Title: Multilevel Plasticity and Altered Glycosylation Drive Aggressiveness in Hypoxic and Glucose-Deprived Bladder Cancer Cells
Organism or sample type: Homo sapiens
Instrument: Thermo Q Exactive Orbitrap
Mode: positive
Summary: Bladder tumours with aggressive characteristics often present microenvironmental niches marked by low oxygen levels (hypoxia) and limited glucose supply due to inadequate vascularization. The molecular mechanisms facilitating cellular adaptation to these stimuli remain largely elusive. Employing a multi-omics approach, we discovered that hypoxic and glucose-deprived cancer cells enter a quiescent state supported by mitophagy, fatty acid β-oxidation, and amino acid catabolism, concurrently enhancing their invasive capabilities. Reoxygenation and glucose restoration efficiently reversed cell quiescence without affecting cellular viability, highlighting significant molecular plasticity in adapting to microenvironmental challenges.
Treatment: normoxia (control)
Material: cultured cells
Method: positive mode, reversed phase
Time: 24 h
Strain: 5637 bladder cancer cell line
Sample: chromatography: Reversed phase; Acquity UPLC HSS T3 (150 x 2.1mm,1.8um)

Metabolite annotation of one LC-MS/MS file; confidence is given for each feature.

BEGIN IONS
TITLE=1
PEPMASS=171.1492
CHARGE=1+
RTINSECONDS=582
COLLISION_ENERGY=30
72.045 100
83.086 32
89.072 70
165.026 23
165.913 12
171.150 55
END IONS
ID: Likely formula C9H18N2O ([M+H]+, ion C9H19N2O+). Estimated probability 0.91.
Ranked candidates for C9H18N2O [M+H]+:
- 3-Cyclohexyl-1,1-dimethylurea, CN(C)C(=O)NC1CCCCC1 43%
- other 57%

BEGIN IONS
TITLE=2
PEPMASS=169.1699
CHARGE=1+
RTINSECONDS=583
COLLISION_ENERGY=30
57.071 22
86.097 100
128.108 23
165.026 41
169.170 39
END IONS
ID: Composition C10H21N2+; not identified further. Estimated probability 0.92.
Ranked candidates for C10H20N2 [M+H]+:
- 3-(methylamino)-2-propan-2-ylhexanenitrile, CCCC(NC)C(C#N)C(C)C 16%
- 4-Piperidinopiperidine, C1CCN(C2CCNCC2)CC1 10%
- other 74%

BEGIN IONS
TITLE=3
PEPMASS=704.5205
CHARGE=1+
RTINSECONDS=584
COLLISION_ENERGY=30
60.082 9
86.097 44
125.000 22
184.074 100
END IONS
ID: [M+H]+ of PC 30:1, C38H74NO8P (rule-based lipid annotation). Sum composition; the individual chains are not resolved.
